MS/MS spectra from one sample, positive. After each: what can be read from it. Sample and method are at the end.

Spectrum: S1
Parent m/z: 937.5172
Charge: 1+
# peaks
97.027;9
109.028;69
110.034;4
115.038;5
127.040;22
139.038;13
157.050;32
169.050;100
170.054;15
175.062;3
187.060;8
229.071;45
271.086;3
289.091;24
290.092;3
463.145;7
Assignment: Composition C49H77O17+; not identified further. Likely class: Prenol lipids. Retention time: 393 s.
Annotated peaks: 463.145 = C19H27O13+; 289.091 = C12H17O8+; 229.071 = C10H13O6+; 187.060 = C8H11O5+; 169.050 = C8H9O4+; 157.050 = C7H9O4+; 139.038 = C7H7O3+; 127.040 = C6H7O3+; 109.028 = C6H5O2+

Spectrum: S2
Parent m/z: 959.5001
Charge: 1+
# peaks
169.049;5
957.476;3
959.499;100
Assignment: Ion C49H76NaO17+, likely [M+Na]+ of C49H76O17; structure open. Another ion of the same compound would help confirm this. Retention time: 394 s.
Annotated peaks: 959.499 = C49H76NaO17+ precursor; 169.049 = C8H9O4+

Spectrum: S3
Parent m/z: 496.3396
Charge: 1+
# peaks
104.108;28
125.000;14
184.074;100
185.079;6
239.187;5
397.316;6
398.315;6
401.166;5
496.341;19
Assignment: Level 3: LPC 16:0 | C24H50NO7P | [M+H]+. Retention time: 397 s.
Annotated peaks: 496.341 = C24H51NO7P+ precursor; 184.074 = C5H15NO4P+; 125.000 = C2H6O4P+; 104.108 = C5H14NO+

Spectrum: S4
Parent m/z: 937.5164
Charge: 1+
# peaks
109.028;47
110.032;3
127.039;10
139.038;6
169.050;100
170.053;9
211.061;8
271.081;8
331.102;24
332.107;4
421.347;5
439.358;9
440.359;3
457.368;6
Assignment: Composition C49H77O17+; not identified further. Likely class: Prenol lipids. Retention time: 402 s.
Annotated peaks: 457.368 = C30H49O3+; 439.358 = C30H47O2+; 421.347 = C30H45O+; 331.102 = C14H19O9+; 271.081 = C12H15O7+; 211.061 = C10H11O5+; 169.050 = C8H9O4+; 139.038 = C7H7O3+; 127.039 = C6H7O3+; 109.028 = C6H5O2+

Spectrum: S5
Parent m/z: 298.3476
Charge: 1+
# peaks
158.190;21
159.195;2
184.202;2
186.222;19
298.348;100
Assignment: Composition C20H44N+; not identified further. Likely class: Organonitrogen compounds. Retention time: 406 s.
Annotated peaks: 298.348 = C20H44N+ precursor; 186.222 = C12H28N+; 158.190 = C10H24N+

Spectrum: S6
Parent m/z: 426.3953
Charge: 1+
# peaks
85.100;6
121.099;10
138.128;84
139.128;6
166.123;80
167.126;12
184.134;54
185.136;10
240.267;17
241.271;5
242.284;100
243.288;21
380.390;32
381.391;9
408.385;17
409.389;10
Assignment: Ion C26H52NO3+, likely [M+H]+ of C26H51NO3; structure open. Likely class: Fatty Acyls. Retention time: 522 s.
Candidates for C26H51NO3 [M+H]+, with the chance of each: CCCCCCCCCCCCCCCCNC(=O)CCCCCCCCC(=O)O (in silico) (0.18); not listed (0.82)
Annotated peaks: 380.390 = C25H50NO+; 242.284 = C16H36N+; 184.134 = C10H18NO2+; 166.123 = C10H16NO+; 138.128 = C9H16N+

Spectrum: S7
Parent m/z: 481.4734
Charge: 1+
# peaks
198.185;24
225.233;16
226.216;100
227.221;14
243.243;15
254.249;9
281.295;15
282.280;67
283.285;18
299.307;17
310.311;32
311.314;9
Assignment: Ion C30H61N2O2+, likely [M+H]+ of C30H60N2O2; structure open. Retention time: 604 s.
Candidates for C30H60N2O2 [M+H]+, with the chance of each: CCCCCCCCCCCCCCCC(=O)NCCNC(=O)CCCCCCCCCCC (in silico) (0.18); not listed (0.82)
Annotated peaks: 310.311 = C20H40NO+; 281.295 = C18H37N2+; 243.243 = C14H31N2O+; 226.216 = C14H28NO+; 225.233 = C14H29N2+; 198.185 = C12H24NO+

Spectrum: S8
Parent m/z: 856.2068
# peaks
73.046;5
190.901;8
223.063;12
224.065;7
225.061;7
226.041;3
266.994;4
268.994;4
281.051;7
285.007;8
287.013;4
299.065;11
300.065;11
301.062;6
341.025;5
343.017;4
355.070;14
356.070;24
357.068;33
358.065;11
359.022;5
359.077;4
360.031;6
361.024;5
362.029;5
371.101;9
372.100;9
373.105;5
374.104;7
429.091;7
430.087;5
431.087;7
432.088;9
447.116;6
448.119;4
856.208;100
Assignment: No annotation. Retention time: 627 s.

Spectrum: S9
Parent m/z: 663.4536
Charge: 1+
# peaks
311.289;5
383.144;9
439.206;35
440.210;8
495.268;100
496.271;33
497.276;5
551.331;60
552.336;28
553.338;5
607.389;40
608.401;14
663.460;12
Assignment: [M+H]+, C42H63O4P, CC(C)(C)c1ccc(OP(=O)(Oc2ccc(C(C)(C)C)cc2C(C)(C)C)Oc2ccc(C(C)(C)C)cc2C(C)(C)C)c(C(C)(C)C)c1, Tris(2,4-di-tert-butylphenyl)phosphate [level 2]. (Organic acids and derivatives / Organic phosphoric acids and derivatives). Retention time: 679 s.
Annotated peaks: 663.460 = C42H64O4P+ precursor; 608.401 = C38H57O4P+•; 551.331 = C34H48O4P+

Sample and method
Species: Acinonyx jubatus
MS platform: maXis
Sample: time: day 14 of diet change; material: feces; health: healthy
Title: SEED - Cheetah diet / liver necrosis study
Tags: cheetah, liver, diet, food, fecal
